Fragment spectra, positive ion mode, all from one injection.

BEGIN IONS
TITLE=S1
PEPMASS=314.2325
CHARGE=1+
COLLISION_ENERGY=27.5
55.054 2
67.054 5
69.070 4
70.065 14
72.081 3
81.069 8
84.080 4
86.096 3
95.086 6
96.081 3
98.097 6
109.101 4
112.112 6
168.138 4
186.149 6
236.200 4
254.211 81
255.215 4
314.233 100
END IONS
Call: The ion is C17H32NO4+.
Peak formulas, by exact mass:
- 67.054 C5H7+
- 69.070 C5H9+
- 70.065 C4H8N+
- 81.069 C6H9+
- 84.080 C5H10N+
- 86.096 C5H12N+
- 95.086 C7H11+
- 98.097 C6H12N+
- 109.101 C8H13+
- 112.112 C7H14N+
- 168.138 C10H18NO+ loss of C7H14O3
- 186.149 C10H20NO2+ loss of C7H12O2
- 236.200 C15H26NO+ loss of C2H6O3
- 254.211 C15H28NO2+ loss of C2H4O2
- 314.233 C17H32NO4+ precursor

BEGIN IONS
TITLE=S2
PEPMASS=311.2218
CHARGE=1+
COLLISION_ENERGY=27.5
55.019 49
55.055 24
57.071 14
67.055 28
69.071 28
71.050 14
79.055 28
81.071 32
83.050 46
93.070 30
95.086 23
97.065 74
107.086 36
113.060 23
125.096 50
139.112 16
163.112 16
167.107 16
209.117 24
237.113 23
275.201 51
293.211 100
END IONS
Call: The ion is C18H31O4+. Likely class: Fatty Acyls.
Peak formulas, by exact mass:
- 55.019 C3H3O+
- 55.055 C4H7+
- 57.071 C4H9+
- 67.055 C5H7+
- 69.071 C5H9+
- 71.050 C4H7O+
- 79.055 C6H7+
- 81.071 C6H9+
- 83.050 C5H7O+
- 93.070 C7H9+
- 95.086 C7H11+
- 97.065 C6H9O+
- 107.086 C8H11+
- 113.060 C6H9O2+ loss of C12H22O2
- 125.096 C8H13O+ loss of C10H18O3
- 139.112 C9H15O+ loss of C9H16O3
- 163.112 C11H15O+ loss of C7H16O3
- 167.107 C10H15O2+ loss of C8H16O2
- 209.117 C12H17O3+ loss of C6H14O
- 275.201 C18H27O2+ loss of 2 H2O
- 293.211 C18H29O3+ loss of H2O

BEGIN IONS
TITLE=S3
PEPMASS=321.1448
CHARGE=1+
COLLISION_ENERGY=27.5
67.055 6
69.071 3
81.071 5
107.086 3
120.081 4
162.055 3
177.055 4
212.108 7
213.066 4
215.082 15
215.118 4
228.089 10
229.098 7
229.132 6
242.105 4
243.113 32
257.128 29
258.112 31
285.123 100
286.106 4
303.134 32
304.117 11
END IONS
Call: Best ion formula, uncertain: C16H21N2O5+.
Peak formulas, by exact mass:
- 67.055 C5H7+
- 81.071 C6H9+
- 120.081 C8H10N+
- 212.108 C14H14NO+ loss of C2H7NO4
- 215.082 C12H11N2O2+ loss of C4H10O3
- 229.098 C13H13N2O2+ loss of C3H8O3
- 243.113 C14H15N2O2+ loss of C2H6O3
- 257.128 C15H17N2O2+ loss of CH2O2 + H2O
- 258.112 C15H16NO3+ loss of CH5NO2
- 285.123 C16H17N2O3+ loss of 2 H2O
- 303.134 C16H19N2O4+ loss of H2O

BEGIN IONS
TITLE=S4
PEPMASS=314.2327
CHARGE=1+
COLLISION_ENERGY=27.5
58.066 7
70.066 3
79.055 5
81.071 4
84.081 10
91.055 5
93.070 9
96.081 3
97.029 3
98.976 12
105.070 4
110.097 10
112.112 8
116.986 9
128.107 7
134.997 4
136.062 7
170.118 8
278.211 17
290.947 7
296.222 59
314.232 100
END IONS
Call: The ion is C17H32NO4+.
Peak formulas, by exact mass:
- 58.066 C3H8N+
- 70.066 C4H8N+
- 79.055 C6H7+
- 81.071 C6H9+
- 84.081 C5H10N+
- 91.055 C7H7+
- 93.070 C7H9+
- 96.081 C6H10N+
- 97.029 C5H5O2+
- 105.070 C8H9+
- 110.097 C7H12N+
- 112.112 C7H14N+
- 128.107 C7H14NO+ loss of C10H18O3
- 170.118 C9H16NO2+ loss of C8H16O2
- 278.211 C17H28NO2+ loss of 2 H2O
- 296.222 C17H30NO3+ loss of H2O
- 314.232 C17H32NO4+ precursor

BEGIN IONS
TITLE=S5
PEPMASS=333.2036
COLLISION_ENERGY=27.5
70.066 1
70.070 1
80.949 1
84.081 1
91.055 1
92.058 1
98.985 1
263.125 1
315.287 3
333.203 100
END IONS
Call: Unassigned.

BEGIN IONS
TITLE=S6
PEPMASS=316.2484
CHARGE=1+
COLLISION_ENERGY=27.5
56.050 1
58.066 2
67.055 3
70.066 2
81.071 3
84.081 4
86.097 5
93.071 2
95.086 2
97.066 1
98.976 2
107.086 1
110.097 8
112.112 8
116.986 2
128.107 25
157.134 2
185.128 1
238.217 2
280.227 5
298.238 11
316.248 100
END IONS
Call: The ion is C17H34NO4+.
Peak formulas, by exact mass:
- 56.050 C3H6N+
- 58.066 C3H8N+
- 67.055 C5H7+
- 70.066 C4H8N+
- 81.071 C6H9+
- 84.081 C5H10N+
- 86.097 C5H12N+
- 93.071 C7H9+
- 95.086 C7H11+
- 97.066 C6H9O+
- 107.086 C8H11+
- 110.097 C7H12N+
- 112.112 C7H14N+
- 128.107 C7H14NO+ loss of C10H20O3
- 238.217 C15H28NO+ loss of C2H6O3
- 280.227 C17H30NO2+ loss of 2 H2O
- 298.238 C17H32NO3+ loss of H2O
- 316.248 C17H34NO4+ precursor

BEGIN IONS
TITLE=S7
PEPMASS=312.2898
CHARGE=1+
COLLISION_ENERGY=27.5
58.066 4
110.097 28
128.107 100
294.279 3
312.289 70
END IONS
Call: C19H38NO2+; most likely C19H37NO2 as [M+H]+. No structure assigned.
Peak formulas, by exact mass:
- 110.097 C7H12N+
- 128.107 C7H14NO+ loss of C12H24O
- 312.289 C19H38NO2+ precursor

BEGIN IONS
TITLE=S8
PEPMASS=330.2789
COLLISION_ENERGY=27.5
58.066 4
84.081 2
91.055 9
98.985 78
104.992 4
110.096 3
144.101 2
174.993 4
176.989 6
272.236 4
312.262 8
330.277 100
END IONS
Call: Unassigned.

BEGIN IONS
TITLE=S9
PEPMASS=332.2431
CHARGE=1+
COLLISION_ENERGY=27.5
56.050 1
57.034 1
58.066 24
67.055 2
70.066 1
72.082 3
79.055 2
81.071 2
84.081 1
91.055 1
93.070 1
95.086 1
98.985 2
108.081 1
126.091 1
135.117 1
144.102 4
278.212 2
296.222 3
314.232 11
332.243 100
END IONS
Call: C17H34NO5+; most likely C17H33NO5 as [M+H]+. No structure assigned.
Peak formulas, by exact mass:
- 56.050 C3H6N+
- 58.066 C3H8N+
- 67.055 C5H7+
- 70.066 C4H8N+
- 72.082 C4H10N+
- 79.055 C6H7+
- 81.071 C6H9+
- 84.081 C5H10N+
- 91.055 C7H7+
- 93.070 C7H9+
- 95.086 C7H11+
- 108.081 C7H10N+
- 126.091 C7H12NO+
- 135.117 C10H15+ loss of C7H19NO5
- 144.102 C7H14NO2+ loss of C10H20O3
- 278.212 C17H28NO2+ loss of 3 H2O
- 296.222 C17H30NO3+ loss of 2 H2O
- 314.232 C17H32NO4+ loss of H2O
- 332.243 C17H34NO5+ precursor

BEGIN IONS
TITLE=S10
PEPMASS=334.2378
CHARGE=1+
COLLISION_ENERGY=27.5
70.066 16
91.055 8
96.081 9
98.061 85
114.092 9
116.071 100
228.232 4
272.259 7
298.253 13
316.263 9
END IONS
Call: The ion is C20H32NO3+.
Peak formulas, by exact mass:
- 70.066 C4H8N+
- 91.055 C7H7+
- 96.081 C6H10N+
- 98.061 C5H8NO+
- 114.092 C6H12NO+
- 116.071 C5H10NO2+

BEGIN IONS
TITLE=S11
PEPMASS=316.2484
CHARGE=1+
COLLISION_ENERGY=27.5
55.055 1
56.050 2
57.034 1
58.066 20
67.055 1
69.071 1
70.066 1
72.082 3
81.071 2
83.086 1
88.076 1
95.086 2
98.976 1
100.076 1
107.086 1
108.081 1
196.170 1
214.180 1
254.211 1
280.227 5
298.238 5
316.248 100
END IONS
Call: The ion is C17H34NO4+.
Peak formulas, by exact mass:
- 55.055 C4H7+
- 56.050 C3H6N+
- 58.066 C3H8N+
- 67.055 C5H7+
- 69.071 C5H9+
- 70.066 C4H8N+
- 72.082 C4H10N+
- 81.071 C6H9+
- 95.086 C7H11+
- 107.086 C8H11+
- 196.170 C12H22NO+ loss of C5H12O3
- 254.211 C15H28NO2+ loss of C2H6O2
- 280.227 C17H30NO2+ loss of 2 H2O
- 298.238 C17H32NO3+ loss of H2O
- 316.248 C17H34NO4+ precursor

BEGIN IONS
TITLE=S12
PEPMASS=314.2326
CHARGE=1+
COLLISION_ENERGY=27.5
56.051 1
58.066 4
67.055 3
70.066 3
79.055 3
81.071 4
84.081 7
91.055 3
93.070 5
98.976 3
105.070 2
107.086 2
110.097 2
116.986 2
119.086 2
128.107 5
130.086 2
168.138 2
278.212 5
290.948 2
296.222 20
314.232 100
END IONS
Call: The ion is C17H32NO4+.
Peak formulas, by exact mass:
- 56.051 C3H6N+
- 58.066 C3H8N+
- 67.055 C5H7+
- 70.066 C4H8N+
- 79.055 C6H7+
- 81.071 C6H9+
- 84.081 C5H10N+
- 91.055 C7H7+
- 93.070 C7H9+
- 105.070 C8H9+
- 107.086 C8H11+
- 110.097 C7H12N+
- 119.086 C9H11+ loss of C8H21NO4
- 128.107 C7H14NO+ loss of C10H18O3
- 130.086 C6H12NO2+ loss of C11H20O2
- 168.138 C10H18NO+ loss of C7H14O3
- 278.212 C17H28NO2+ loss of 2 H2O
- 296.222 C17H30NO3+ loss of H2O
- 314.232 C17H32NO4+ precursor

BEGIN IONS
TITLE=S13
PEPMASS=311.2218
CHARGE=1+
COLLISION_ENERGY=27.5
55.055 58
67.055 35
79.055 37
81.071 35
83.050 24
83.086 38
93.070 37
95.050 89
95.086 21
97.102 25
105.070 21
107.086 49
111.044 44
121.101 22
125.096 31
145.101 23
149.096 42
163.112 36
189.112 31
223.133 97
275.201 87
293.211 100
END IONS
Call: The ion is C18H31O4+.
Peak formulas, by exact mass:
- 55.055 C4H7+
- 67.055 C5H7+
- 79.055 C6H7+
- 81.071 C6H9+
- 83.050 C5H7O+
- 83.086 C6H11+
- 93.070 C7H9+
- 95.050 C6H7O+
- 95.086 C7H11+
- 97.102 C7H13+
- 105.070 C8H9+
- 107.086 C8H11+
- 111.044 C6H7O2+
- 121.101 C9H13+ loss of C9H18O4
- 125.096 C8H13O+ loss of C10H18O3
- 145.101 C11H13+ loss of C7H18O4
- 149.096 C10H13O+ loss of C8H18O3
- 163.112 C11H15O+ loss of C7H16O3
- 189.112 C9H17O4+ loss of C9H14
- 223.133 C13H19O3+ loss of C5H12O
- 275.201 C18H27O2+ loss of 2 H2O
- 293.211 C18H29O3+ loss of H2O

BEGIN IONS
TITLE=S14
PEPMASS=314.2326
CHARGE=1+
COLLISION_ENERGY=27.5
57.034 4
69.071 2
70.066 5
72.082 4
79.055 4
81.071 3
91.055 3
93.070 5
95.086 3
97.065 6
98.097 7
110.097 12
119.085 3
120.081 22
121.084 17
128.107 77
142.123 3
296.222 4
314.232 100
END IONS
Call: The ion is C17H32NO4+.
Peak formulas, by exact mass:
- 57.034 C3H5O+
- 70.066 C4H8N+
- 72.082 C4H10N+
- 79.055 C6H7+
- 81.071 C6H9+
- 91.055 C7H7+
- 93.070 C7H9+
- 97.065 C6H9O+
- 98.097 C6H12N+
- 110.097 C7H12N+
- 120.081 C8H10N+ loss of C9H22O4
- 128.107 C7H14NO+ loss of C10H18O3
- 142.123 C8H16NO+ loss of C9H16O3
- 296.222 C17H30NO3+ loss of H2O
- 314.232 C17H32NO4+ precursor

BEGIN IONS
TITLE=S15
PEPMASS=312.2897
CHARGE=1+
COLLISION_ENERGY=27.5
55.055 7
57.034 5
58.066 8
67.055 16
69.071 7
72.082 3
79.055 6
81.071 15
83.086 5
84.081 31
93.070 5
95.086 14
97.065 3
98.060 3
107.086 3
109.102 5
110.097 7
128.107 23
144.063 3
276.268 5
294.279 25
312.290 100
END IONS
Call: C19H38NO2+; most likely C19H37NO2 as [M+H]+. No structure assigned.
Peak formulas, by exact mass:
- 55.055 C4H7+
- 57.034 C3H5O+
- 58.066 C3H8N+
- 67.055 C5H7+
- 69.071 C5H9+
- 72.082 C4H10N+
- 79.055 C6H7+
- 81.071 C6H9+
- 83.086 C6H11+
- 84.081 C5H10N+
- 93.070 C7H9+
- 95.086 C7H11+
- 97.065 C6H9O+
- 98.060 C5H8NO+
- 107.086 C8H11+
- 109.102 C8H13+
- 110.097 C7H12N+
- 128.107 C7H14NO+ loss of C12H24O
- 276.268 C19H34N+ loss of 2 H2O
- 294.279 C19H36NO+ loss of H2O
- 312.290 C19H38NO2+ precursor

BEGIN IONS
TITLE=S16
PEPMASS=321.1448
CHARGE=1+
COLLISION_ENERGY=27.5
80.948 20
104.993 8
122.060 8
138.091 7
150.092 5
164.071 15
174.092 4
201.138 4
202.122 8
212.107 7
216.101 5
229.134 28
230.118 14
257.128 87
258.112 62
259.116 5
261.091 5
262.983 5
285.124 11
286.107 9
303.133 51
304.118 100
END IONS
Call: The ion is C16H21N2O5+.
Peak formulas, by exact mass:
- 122.060 C7H8NO+ loss of C9H13NO4
- 138.091 C8H12NO+ loss of C8H9NO4
- 150.092 C9H12NO+ loss of C7H9NO4
- 164.071 C9H10NO2+ loss of C7H11NO3
- 174.092 C11H12NO+ loss of C5H9NO4
- 202.122 C13H16NO+ loss of C3H5NO4
- 212.107 C14H14NO+ loss of C2H7NO4
- 216.101 C13H14NO2+ loss of C3H7NO3
- 229.134 C14H17N2O+ loss of C2H4O4
- 230.118 C14H16NO2+ loss of C2H5NO3
- 257.128 C15H17N2O2+ loss of CH2O2 + H2O
- 258.112 C15H16NO3+ loss of CH5NO2
- 285.124 C16H17N2O3+ loss of 2 H2O
- 286.107 C16H16NO4+ loss of H2O + NH3
- 303.133 C16H19N2O4+ loss of H2O
- 304.118 C16H18NO5+ loss of NH3

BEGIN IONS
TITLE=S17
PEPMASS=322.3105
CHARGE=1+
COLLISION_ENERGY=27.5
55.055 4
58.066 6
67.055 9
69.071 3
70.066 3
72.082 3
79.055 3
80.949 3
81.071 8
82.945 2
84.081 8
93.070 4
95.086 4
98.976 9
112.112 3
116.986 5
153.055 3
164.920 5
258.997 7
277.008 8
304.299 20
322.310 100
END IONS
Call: The ion is C21H40NO+.
Peak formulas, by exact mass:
- 55.055 C4H7+
- 58.066 C3H8N+
- 67.055 C5H7+
- 69.071 C5H9+
- 70.066 C4H8N+
- 72.082 C4H10N+
- 79.055 C6H7+
- 81.071 C6H9+
- 84.081 C5H10N+
- 93.070 C7H9+
- 95.086 C7H11+
- 112.112 C7H14N+
- 304.299 C21H38N+ loss of H2O
- 322.310 C21H40NO+ precursor

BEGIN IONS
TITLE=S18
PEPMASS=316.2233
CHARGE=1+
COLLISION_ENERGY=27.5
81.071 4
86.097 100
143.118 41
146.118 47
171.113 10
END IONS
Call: C15H30N3O4+; most likely C15H29N3O4 as [M+H]+. No structure assigned.
Peak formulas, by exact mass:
- 86.097 C5H12N+
- 143.118 C7H15N2O+ loss of C8H15NO3
- 146.118 C7H16NO2+ loss of C8H14N2O2
- 171.113 C8H15N2O2+ loss of C7H15NO2

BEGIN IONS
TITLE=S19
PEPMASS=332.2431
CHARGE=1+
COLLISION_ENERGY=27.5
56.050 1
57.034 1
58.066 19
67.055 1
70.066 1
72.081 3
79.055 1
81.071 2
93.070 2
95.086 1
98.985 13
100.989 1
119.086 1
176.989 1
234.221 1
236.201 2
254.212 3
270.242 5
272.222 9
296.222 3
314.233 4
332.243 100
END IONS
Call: C17H34NO5+; most likely C17H33NO5 as [M+H]+. No structure assigned.
Peak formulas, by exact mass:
- 56.050 C3H6N+
- 57.034 C3H5O+
- 58.066 C3H8N+
- 67.055 C5H7+
- 70.066 C4H8N+
- 72.081 C4H10N+
- 79.055 C6H7+
- 81.071 C6H9+
- 93.070 C7H9+
- 95.086 C7H11+
- 234.221 C16H28N+ loss of CH6O5
- 236.201 C15H26NO+ loss of C2H8O4
- 254.212 C15H28NO2+ loss of C2H6O3
- 270.242 C16H32NO2+ loss of CH2O3
- 272.222 C15H30NO3+ loss of C2H4O2
- 296.222 C17H30NO3+ loss of 2 H2O
- 314.233 C17H32NO4+ loss of H2O
- 332.243 C17H34NO5+ precursor

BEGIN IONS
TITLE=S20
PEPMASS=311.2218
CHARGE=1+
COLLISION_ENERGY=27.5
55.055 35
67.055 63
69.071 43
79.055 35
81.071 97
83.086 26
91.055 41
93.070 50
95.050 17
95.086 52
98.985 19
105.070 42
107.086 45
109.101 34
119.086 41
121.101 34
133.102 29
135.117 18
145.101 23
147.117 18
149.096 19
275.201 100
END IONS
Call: The ion is C18H31O4+. Likely class: Fatty Acyls.
Peak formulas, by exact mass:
- 55.055 C4H7+
- 67.055 C5H7+
- 69.071 C5H9+
- 79.055 C6H7+
- 81.071 C6H9+
- 83.086 C6H11+
- 91.055 C7H7+
- 93.070 C7H9+
- 95.050 C6H7O+
- 95.086 C7H11+
- 105.070 C8H9+
- 107.086 C8H11+
- 109.101 C8H13+
- 119.086 C9H11+ loss of C9H20O4
- 121.101 C9H13+ loss of C9H18O4
- 133.102 C10H13+ loss of C8H18O4
- 135.117 C10H15+ loss of C8H16O4
- 145.101 C11H13+ loss of C7H18O4
- 147.117 C11H15+ loss of C7H16O4
- 149.096 C10H13O+ loss of C8H18O3
- 275.201 C18H27O2+ loss of 2 H2O

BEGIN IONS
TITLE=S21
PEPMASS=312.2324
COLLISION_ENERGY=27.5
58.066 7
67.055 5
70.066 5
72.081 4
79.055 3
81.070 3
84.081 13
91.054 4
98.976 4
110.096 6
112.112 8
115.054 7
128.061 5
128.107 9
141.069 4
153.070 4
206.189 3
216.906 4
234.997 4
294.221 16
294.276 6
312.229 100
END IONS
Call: Unknown.

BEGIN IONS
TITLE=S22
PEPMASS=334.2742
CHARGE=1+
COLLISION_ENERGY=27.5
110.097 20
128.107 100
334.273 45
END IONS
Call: C21H36NO2+; most likely C21H35NO2 as [M+H]+. No structure assigned.
Peak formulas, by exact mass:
- 110.097 C7H12N+
- 128.107 C7H14NO+
- 334.273 C21H36NO2+ precursor

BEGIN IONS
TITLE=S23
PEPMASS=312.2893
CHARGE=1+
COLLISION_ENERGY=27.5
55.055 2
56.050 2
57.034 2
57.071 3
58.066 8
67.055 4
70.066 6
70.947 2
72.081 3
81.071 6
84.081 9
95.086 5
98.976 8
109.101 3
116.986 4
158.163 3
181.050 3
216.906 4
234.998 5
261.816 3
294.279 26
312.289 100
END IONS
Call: The ion is C19H38NO2+.
Peak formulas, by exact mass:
- 55.055 C4H7+
- 56.050 C3H6N+
- 57.034 C3H5O+
- 57.071 C4H9+
- 58.066 C3H8N+
- 67.055 C5H7+
- 70.066 C4H8N+
- 72.081 C4H10N+
- 81.071 C6H9+
- 84.081 C5H10N+
- 95.086 C7H11+
- 109.101 C8H13+
- 294.279 C19H36NO+ loss of H2O
- 312.289 C19H38NO2+ precursor

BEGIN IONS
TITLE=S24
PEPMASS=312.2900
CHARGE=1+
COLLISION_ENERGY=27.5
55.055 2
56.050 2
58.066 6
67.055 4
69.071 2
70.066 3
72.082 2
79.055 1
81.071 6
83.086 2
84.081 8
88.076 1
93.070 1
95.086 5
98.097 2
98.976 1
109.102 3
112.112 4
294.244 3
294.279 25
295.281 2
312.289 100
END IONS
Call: The ion is C19H38NO2+.
Peak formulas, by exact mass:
- 55.055 C4H7+
- 56.050 C3H6N+
- 58.066 C3H8N+
- 67.055 C5H7+
- 69.071 C5H9+
- 70.066 C4H8N+
- 72.082 C4H10N+
- 79.055 C6H7+
- 81.071 C6H9+
- 83.086 C6H11+
- 84.081 C5H10N+
- 88.076 C4H10NO+
- 93.070 C7H9+
- 95.086 C7H11+
- 98.097 C6H12N+
- 109.102 C8H13+
- 112.112 C7H14N+
- 294.279 C19H36NO+ loss of H2O
- 312.289 C19H38NO2+ precursor

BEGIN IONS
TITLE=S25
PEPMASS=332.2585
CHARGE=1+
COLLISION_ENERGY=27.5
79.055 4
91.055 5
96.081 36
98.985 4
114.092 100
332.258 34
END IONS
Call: C21H34NO2+; most likely C21H33NO2 as [M+H]+. No structure assigned.
Peak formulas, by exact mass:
- 79.055 C6H7+
- 91.055 C7H7+
- 96.081 C6H10N+
- 114.092 C6H12NO+
- 332.258 C21H34NO2+ precursor

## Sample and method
Species named by the depositors: Pinellia ternata
Mass spectrometer: Q Exactive
Title: Reference metabolome of Pinellia ternata, several tissues, redundant spectra removed
